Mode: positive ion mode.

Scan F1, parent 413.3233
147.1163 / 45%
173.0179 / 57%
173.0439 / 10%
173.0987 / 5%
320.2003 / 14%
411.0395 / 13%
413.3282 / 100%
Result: No confident match or formula. Retention time: 280 s.

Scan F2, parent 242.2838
41.0381 / 61% [C3H5+]
43.0544 / 100% [C3H7+]
55.0541 / 72% [C4H7+]
57.0692 / 94% [C4H9+]
71.0673 / 16%
71.0759 / 8%
95.0843 / 70%
Result: The ion is C16H36N+. Class: Organonitrogen compounds. Retention time: 297 s.

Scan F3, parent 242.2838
57.0693 / 20% [C4H9+]
71.0845 / 14% [C5H11+]
159.1308 / 2%
212.0667 / 1%
242.2845 / 100% [C16H36N+ (precursor)]
Result: The ion is C16H36N+. Class: Organonitrogen compounds. Retention time: 311 s.

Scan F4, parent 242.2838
43.0533 / 11% [C3H7+]
57.0694 / 5% [C4H9+]
71.0851 / 23% [C5H11+]
161.0950 / 1%
242.2851 / 100% [C16H36N+ (precursor)]
Result: The ion is C16H36N+. Class: Organonitrogen compounds. Retention time: 322 s.

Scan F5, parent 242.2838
43.0536 / 46% [C3H7+]
57.0698 / 94% [C4H9+]
71.0856 / 100% [C5H11+]
85.1006 / 32% [C6H13+]
95.0267 / 22%
113.9649 / 11%
143.9757 / 30%
Result: The ion is C16H36N+. Class: Organonitrogen compounds. Retention time: 285 s.

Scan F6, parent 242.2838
43.0535 / 45% [C3H7+]
57.0248 / 6%
57.0706 / 100% [C4H9+]
71.0840 / 22%
85.1007 / 92% [C6H13+]
225.1042 / 18%
Result: The ion is C16H36N+. Class: Organonitrogen compounds. Retention time: 306 s.

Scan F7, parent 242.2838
43.0538 / 31% [C3H7+]
57.0699 / 40% [C4H9+]
71.0849 / 100% [C5H11+]
72.0875 / 40%
85.1010 / 19% [C6H13+]
224.1398 / 43%
231.8568 / 8%
Result: The ion is C16H36N+. Class: Organonitrogen compounds. Retention time: 297 s.

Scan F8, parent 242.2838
43.0544 / 18% [C3H7+]
57.0706 / 28% [C4H9+]
71.0857 / 19% [C5H11+]
85.1010 / 13% [C6H13+]
242.2837 / 100% [C16H36N+ (precursor)]
Result: The ion is C16H36N+. Class: Organonitrogen compounds. Retention time: 324 s.

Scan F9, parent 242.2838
57.0698 / 18% [C4H9+]
71.0850 / 9% [C5H11+]
113.1329 / 14% [C8H17+]
168.0091 / 3%
242.2850 / 100% [C16H36N+ (precursor)]
Result: The ion is C16H36N+. Class: Organonitrogen compounds. Retention time: 288 s.

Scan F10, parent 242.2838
57.0689 / 21% [C4H9+]
71.0851 / 6% [C5H11+]
85.1009 / 18% [C6H13+]
100.9524 / 7%
113.1308 / 4%
127.1486 / 17% [C9H19+]
242.2829 / 100% [C16H36N+ (precursor)]
Result: The ion is C16H36N+. Class: Organonitrogen compounds. Retention time: 292 s.

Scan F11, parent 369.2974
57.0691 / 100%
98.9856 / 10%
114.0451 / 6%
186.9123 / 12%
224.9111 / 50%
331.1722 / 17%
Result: Unknown. Retention time: 278 s.

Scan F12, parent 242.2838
41.0382 / 4% [C3H5+]
43.0542 / 100% [C3H7+]
57.0690 / 18% [C4H9+]
105.0681 / 14%
Result: The ion is C16H36N+. Class: Organonitrogen compounds. Retention time: 313 s.

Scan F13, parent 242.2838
41.0377 / 72% [C3H5+]
43.0543 / 100% [C3H7+]
44.0569 / 28%
57.0687 / 36% [C4H9+]
Result: The ion is C16H36N+. Class: Organonitrogen compounds. Retention time: 306 s.

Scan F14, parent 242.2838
41.0378 / 7% [C3H5+]
43.0537 / 100% [C3H7+]
57.0698 / 42% [C4H9+]
71.0845 / 50% [C5H11+]
131.9145 / 9%
Result: The ion is C16H36N+. Class: Organonitrogen compounds. Retention time: 302 s.

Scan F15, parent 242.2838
41.0380 / 10% [C3H5+]
57.0701 / 16% [C4H9+]
71.0856 / 38% [C5H11+]
85.1010 / 12% [C6H13+]
160.9461 / 8%
242.2842 / 100% [C16H36N+ (precursor)]
Result: The ion is C16H36N+. Class: Organonitrogen compounds. Retention time: 294 s.

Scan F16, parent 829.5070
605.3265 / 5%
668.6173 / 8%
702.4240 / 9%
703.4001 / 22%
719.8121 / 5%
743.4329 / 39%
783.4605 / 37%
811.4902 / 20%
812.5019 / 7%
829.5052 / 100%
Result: Unknown. Retention time: 310 s.

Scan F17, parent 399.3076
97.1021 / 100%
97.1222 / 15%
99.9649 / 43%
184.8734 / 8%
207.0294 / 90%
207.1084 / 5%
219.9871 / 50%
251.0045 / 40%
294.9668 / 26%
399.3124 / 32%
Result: Unassigned. Retention time: 302 s.

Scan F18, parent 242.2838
41.0371 / 18%
43.0534 / 18% [C3H7+]
57.0697 / 100% [C4H9+]
71.0853 / 89% [C5H11+]
85.1006 / 22% [C6H13+]
Result: The ion is C16H36N+. Class: Organonitrogen compounds. Retention time: 322 s.

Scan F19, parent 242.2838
41.0373 / 65% [C3H5+]
43.0535 / 45% [C3H7+]
44.0036 / 5%
57.0688 / 100% [C4H9+]
Result: The ion is C16H36N+. Class: Organonitrogen compounds. Retention time: 311 s.

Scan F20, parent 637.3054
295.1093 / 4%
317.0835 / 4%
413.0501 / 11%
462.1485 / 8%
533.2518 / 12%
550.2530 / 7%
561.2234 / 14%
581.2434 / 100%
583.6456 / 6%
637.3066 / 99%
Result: No confident match or formula. Retention time: 299 s.

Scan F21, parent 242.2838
43.0546 / 100% [C3H7+]
57.0693 / 98% [C4H9+]
71.0850 / 82% [C5H11+]
85.0639 / 14%
85.1000 / 8% [C6H13+]
227.1644 / 26%
Result: The ion is C16H36N+. Class: Organonitrogen compounds. Retention time: 298 s.

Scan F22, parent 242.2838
41.0389 / 53% [C3H5+]
52.9002 / 19%
57.0696 / 100% [C4H9+]
71.0850 / 17% [C5H11+]
Result: The ion is C16H36N+. Class: Organonitrogen compounds. Retention time: 298 s.

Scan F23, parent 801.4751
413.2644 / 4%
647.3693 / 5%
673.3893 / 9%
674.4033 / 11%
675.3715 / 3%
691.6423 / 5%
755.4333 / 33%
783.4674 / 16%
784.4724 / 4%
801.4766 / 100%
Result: Unassigned. Retention time: 279 s.

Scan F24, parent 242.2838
41.0373 / 22% [C3H5+]
43.0539 / 100% [C3H7+]
57.0692 / 25% [C4H9+]
Result: The ion is C16H36N+. Class: Organonitrogen compounds. Retention time: 303 s.

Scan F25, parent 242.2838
57.0690 / 41% [C4H9+]
71.0837 / 5%
85.1016 / 19% [C6H13+]
156.9817 / 6%
242.2839 / 100% [C16H36N+ (precursor)]
Result: The ion is C16H36N+. Class: Organonitrogen compounds. Retention time: 313 s.

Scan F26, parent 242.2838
41.0388 / 12% [C3H5+]
43.0537 / 47% [C3H7+]
57.0697 / 100% [C4H9+]
71.0859 / 23% [C5H11+]
85.1007 / 27% [C6H13+]
154.9666 / 9%
Result: The ion is C16H36N+. Class: Organonitrogen compounds. Retention time: 288 s.

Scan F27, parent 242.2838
43.0530 / 5% [C3H7+]
57.0690 / 93% [C4H9+]
71.0849 / 100% [C5H11+]
242.2813 / 23% [C16H36N+ (precursor)]
Result: The ion is C16H36N+. Class: Organonitrogen compounds. Retention time: 311 s.

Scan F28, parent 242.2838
43.0528 / 64%
55.0534 / 33% [C4H7+]
56.9882 / 18%
57.0695 / 77% [C4H9+]
71.0846 / 100% [C5H11+]
161.8795 / 6%
242.2813 / 18% [C16H36N+ (precursor)]
Result: The ion is C16H36N+. Class: Organonitrogen compounds. Retention time: 281 s.

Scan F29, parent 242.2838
43.0527 / 7%
57.0695 / 100% [C4H9+]
71.0842 / 20% [C5H11+]
85.0992 / 19%
Result: The ion is C16H36N+. Class: Organonitrogen compounds. Retention time: 283 s.

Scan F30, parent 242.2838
41.0378 / 4% [C3H5+]
43.0541 / 15% [C3H7+]
57.0697 / 14% [C4H9+]
71.0854 / 9% [C5H11+]
85.0546 / 1%
242.2852 / 100% [C16H36N+ (precursor)]
Result: The ion is C16H36N+. Class: Organonitrogen compounds. Retention time: 326 s.

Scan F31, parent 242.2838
57.0704 / 10% [C4H9+]
71.0859 / 11% [C5H11+]
85.1008 / 6% [C6H13+]
242.2848 / 100% [C16H36N+ (precursor)]
Result: The ion is C16H36N+. Class: Organonitrogen compounds. Retention time: 291 s.

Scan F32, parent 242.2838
41.0376 / 91% [C3H5+]
43.0536 / 60% [C3H7+]
57.0698 / 100% [C4H9+]
81.0684 / 37%
81.0951 / 4%
116.9999 / 20%
Result: The ion is C16H36N+. Class: Organonitrogen compounds. Retention time: 283 s.

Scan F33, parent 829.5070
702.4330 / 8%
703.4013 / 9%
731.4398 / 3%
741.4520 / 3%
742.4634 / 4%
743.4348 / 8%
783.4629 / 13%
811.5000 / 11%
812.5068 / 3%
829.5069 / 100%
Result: Unassigned. Retention time: 308 s.

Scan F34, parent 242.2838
43.0544 / 28% [C3H7+]
57.0695 / 100% [C4H9+]
71.0854 / 33% [C5H11+]
230.9945 / 16%
242.2843 / 18% [C16H36N+ (precursor)]
Result: The ion is C16H36N+. Class: Organonitrogen compounds. Retention time: 302 s.

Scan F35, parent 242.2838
41.0364 / 27%
43.0533 / 100% [C3H7+]
57.0690 / 61% [C4H9+]
71.0846 / 40% [C5H11+]
96.0907 / 6%
Result: The ion is C16H36N+. Class: Organonitrogen compounds. Retention time: 315 s.

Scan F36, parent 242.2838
43.0543 / 3% [C3H7+]
57.0686 / 14% [C4H9+]
71.0846 / 24% [C5H11+]
85.0997 / 21% [C6H13+]
170.0554 / 1%
185.1734 / 6%
201.9528 / 6%
221.8258 / 3%
242.2834 / 100% [C16H36N+ (precursor)]
Result: The ion is C16H36N+. Class: Organonitrogen compounds. Retention time: 281 s.

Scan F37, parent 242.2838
41.0378 / 35% [C3H5+]
43.0540 / 67% [C3H7+]
57.0688 / 100% [C4H9+]
71.0849 / 21% [C5H11+]
85.1010 / 24% [C6H13+]
113.9637 / 10%
196.1699 / 16%
Result: The ion is C16H36N+. Class: Organonitrogen compounds. Retention time: 313 s.

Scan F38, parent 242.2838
43.0540 / 30% [C3H7+]
57.0701 / 100% [C4H9+]
71.0859 / 21% [C5H11+]
113.9848 / 7%
196.1328 / 8%
Result: The ion is C16H36N+. Class: Organonitrogen compounds. Retention time: 294 s.

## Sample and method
Sample origin: Thapsia garganica
Preparation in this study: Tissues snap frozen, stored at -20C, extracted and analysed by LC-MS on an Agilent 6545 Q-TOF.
Study: Thapsia Chemical Defense
Tags: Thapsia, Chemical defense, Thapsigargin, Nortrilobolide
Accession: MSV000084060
